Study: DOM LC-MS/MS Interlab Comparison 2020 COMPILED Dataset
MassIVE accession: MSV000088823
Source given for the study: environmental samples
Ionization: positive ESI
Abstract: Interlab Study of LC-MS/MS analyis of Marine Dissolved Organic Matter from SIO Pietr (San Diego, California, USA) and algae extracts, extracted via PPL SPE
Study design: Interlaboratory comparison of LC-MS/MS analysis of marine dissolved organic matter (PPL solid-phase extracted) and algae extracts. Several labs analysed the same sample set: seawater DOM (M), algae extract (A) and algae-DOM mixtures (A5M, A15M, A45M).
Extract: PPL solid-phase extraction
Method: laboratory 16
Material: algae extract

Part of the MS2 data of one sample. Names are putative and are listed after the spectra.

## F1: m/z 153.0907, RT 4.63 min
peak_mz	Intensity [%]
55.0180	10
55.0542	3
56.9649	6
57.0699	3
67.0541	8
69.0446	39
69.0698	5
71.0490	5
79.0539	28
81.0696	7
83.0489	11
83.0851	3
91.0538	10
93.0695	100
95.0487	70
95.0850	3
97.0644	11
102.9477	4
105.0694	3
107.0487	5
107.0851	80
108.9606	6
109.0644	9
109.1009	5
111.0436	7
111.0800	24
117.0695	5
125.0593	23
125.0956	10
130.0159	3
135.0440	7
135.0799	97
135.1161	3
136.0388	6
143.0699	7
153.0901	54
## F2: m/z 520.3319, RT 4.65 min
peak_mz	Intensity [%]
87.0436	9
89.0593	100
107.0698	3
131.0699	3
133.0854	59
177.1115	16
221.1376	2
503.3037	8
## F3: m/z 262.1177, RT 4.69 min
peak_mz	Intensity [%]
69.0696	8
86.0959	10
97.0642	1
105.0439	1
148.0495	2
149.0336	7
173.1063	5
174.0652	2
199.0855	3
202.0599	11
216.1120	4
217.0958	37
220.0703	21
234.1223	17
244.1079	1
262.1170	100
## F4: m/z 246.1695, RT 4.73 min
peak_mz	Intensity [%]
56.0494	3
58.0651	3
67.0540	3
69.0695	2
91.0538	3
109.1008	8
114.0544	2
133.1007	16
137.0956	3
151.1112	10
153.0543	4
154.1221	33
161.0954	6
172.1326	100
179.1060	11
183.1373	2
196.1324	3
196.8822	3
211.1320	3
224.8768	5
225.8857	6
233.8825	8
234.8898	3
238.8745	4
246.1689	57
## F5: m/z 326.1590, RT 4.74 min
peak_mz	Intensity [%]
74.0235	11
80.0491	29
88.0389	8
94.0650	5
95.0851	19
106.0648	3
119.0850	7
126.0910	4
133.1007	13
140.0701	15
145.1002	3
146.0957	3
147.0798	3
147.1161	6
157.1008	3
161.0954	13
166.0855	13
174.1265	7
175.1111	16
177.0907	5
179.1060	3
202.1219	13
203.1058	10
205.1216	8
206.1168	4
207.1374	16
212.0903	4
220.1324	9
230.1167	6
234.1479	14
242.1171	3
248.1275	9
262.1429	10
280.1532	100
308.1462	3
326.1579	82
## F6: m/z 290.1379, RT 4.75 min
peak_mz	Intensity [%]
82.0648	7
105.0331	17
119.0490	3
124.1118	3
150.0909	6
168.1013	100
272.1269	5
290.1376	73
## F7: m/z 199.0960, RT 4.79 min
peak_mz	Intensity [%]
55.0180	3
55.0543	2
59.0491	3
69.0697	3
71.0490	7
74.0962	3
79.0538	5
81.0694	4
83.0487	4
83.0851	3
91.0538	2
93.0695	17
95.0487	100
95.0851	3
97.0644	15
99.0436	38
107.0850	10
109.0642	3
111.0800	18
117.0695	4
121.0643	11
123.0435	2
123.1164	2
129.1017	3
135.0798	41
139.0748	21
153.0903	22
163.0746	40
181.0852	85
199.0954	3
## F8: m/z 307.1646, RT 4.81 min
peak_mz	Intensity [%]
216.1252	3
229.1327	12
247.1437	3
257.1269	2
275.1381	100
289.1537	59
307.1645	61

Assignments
F1 (153.0907): The ion is C9H13O2+.
Peaks: 55.0180: C3H3O+ (C6H10O lost); 67.0541: C5H7+ (C4H6O2 lost); 69.0698: C5H9+ (C4H4O2 lost); 79.0539: C6H7+ (C3H6O2 lost); 81.0696: C6H9+ (C3H4O2 lost); 83.0489: C5H7O+ (C4H6O lost); 91.0538: C7H7+ (C2H6O2 lost); 93.0695: C7H9+ (C2H4O2 lost); 95.0487: C6H7O+ (C3H6O lost); 97.0644: C6H9O+ (C3H4O lost); 107.0487: C7H7O+ (C2H6O lost); 107.0851: C8H11+ (CH2O2 lost); 109.0644: C7H9O+ (C2H4O lost); 109.1009: C8H13+ (CO2 lost); 111.0436: C6H7O2+ (C3H6 lost); 111.0800: C7H11O+ (C2H2O lost); 117.0695: C9H9+ (2 H2O lost); 125.0593: C7H9O2+ (C2H4 lost); 125.0956: C8H13O+ (CO lost); 135.0799: C9H11O+ (H2O lost); 153.0901: C9H13O2+ precursor
F2 (520.3319): undecaethylene glycol, C22H46O12, [M+NH4]+, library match (level 2). SMILES OCCOCCOCCOCCOCCOCCOCCOCCOCCOCCOCCO. Belongs to Organooxygen compounds.
Peaks: 87.0436: C4H7O2+; 89.0593: C4H9O2+ (piece *CCOCCO); 131.0699: C6H11O3+; 133.0854: C6H13O3+ (piece *CCOCCOCCO); 177.1115: C8H17O4+ (piece *CCOCCOCCOCCO); 221.1376: C10H21O5+ (piece *CCOCCOCCOCCOCCO); 503.3037: C22H47O12+ (NH3 lost)
F3 (262.1177): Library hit: Imazapyr; C13H15N3O3; [M+H]+; O=C1NC(c2ncccc2C(=O)O)=NC1(C)C(C)C.
Peaks: 69.0696: C5H9+; 86.0959: C5H12N+; 97.0642: C6H9O+; 105.0439: C6H5N2+; 148.0495: C7H6N3O+; 149.0336: C7H5N2O2+; 173.1063: C11H13N2+ (C2H3NO3 lost); 174.0652: C9H8N3O+ (C4H8O2 lost); 199.0855: C12H11N2O+ (CH5NO2 lost); 202.0599: C10H8N3O2+ (C3H8O lost); 216.1120: C12H14N3O+ (CH2O2 lost); 217.0958: C12H13N2O2+ (CH3NO lost); 220.0703: C10H10N3O3+ (C3H6 lost); 234.1223: C12H16N3O2+ (CO lost); 244.1079: C13H14N3O2+ (H2O lost); 262.1170: C13H16N3O3+ precursor
F4 (246.1695): The ion is C12H24NO4+.
Peaks: 109.1008: C8H13+; 133.1007: C10H13+; 151.1112: C10H15O+ (C2H9NO3 lost); 154.1221: C9H16NO+ (C3H8O3 lost); 161.0954: C11H13O+ (CH11NO3 lost); 172.1326: C9H18NO2+ (C3H6O2 lost); 179.1060: C11H15O2+ (CH9NO2 lost); 246.1689: C12H24NO4+ precursor
F5 (326.1590): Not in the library, but it fragments like 3-Pyrrolidineacetic acid, 2-carboxy-4-[(1Z,3E,5R)-5-carboxy-1-methyl-1,3-hexadien-1-yl]-, (2S,3S,4S)- (CC(=CC=CC(C)C(=O)O)C1CNC(C(=O)O)C1CC(=O)O) offset by +14.0157 = +CH2. 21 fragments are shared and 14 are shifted. Ion C16H24NO6+, neutral C16H23NO6. Most simply one more CH2 (methylated form or homolog), position undetermined. The formula is firmer than the structure.
Peaks: 80.0491: C5H6N+; 88.0389: C3H6NO2+; 94.0650: C6H8N+; 95.0851: C7H11+; 106.0648: C7H8N+; 119.0850: C9H11+; 133.1007: C10H13+; 140.0701: C7H10NO2+; 145.1002: C11H13+; 146.0957: C10H12N+; 147.0798: C10H11O+; 147.1161: C11H15+; 157.1008: C12H13+; 161.0954: C11H13O+; 166.0855: C9H12NO2+; 174.1265: C12H16N+; 175.1111: C12H15O+; 177.0907: C11H13O2+; 179.1060: C11H15O2+; 202.1219: C13H16NO+; 203.1058: C13H15O2+; 205.1216: C13H17O2+; 206.1168: C12H16NO2+; 207.1374: C13H19O2+; 212.0903: C10H14NO4+; 220.1324: C13H18NO2+; 230.1167: C14H16NO2+ (C2H8O4 lost); 234.1479: C14H20NO2+ (C2H4O4 lost); 248.1275: C14H18NO3+ (C2H6O3 lost); 262.1429: C15H20NO3+ (CH2O2 + H2O lost); 280.1532: C15H22NO4+ (CH2O2 lost); 326.1579: C16H24NO6+ precursor
F6 (290.1379): C16H19NO4, seen as [M+H]+. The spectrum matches Benzoylecgonine, CN1C2CCC1C(C(=O)O)C(OC(=O)c1ccccc1)C2 (MSI level 2). Class: Benzene and substituted derivatives.
Peaks: 82.0648: C5H8N+; 105.0331: C7H5O+ benzoyl; 119.0490: C8H7O+; 124.1118: C8H14N+; 150.0909: C9H12NO+; 168.1013: C9H14NO2+ (piece *C1CC2CCC(C1C(=O)O)N2C); 272.1269: C16H18NO3+ (H2O lost); 290.1376: C16H20NO4+ precursor
F7 (199.0960): The ion is C10H15O4+.
Peaks: 71.0490: C4H7O+; 79.0538: C6H7+; 81.0694: C6H9+; 83.0487: C5H7O+; 93.0695: C7H9+; 95.0487: C6H7O+; 97.0644: C6H9O+; 99.0436: C5H7O2+; 107.0850: C8H11+ (C2H4O4 lost); 111.0800: C7H11O+ (C3H4O3 lost); 121.0643: C8H9O+ (C2H6O3 lost); 135.0798: C9H11O+ (CH2O2 + H2O lost); 139.0748: C8H11O2+ (C2H4O2 lost); 153.0903: C9H13O2+ (CH2O2 lost); 163.0746: C10H11O2+ (2 H2O lost); 181.0852: C10H13O3+ (H2O lost); 199.0954: C10H15O4+ precursor
F8 (307.1646): C16H23N2O4+; most likely C16H22N2O4 as [M+H]+. No structure assigned.
Peaks: 229.1327: C14H17N2O+ (C2H6O3 lost); 275.1381: C15H19N2O3+ (CH4O lost); 289.1537: C16H21N2O3+ (H2O lost); 307.1645: C16H23N2O4+ precursor
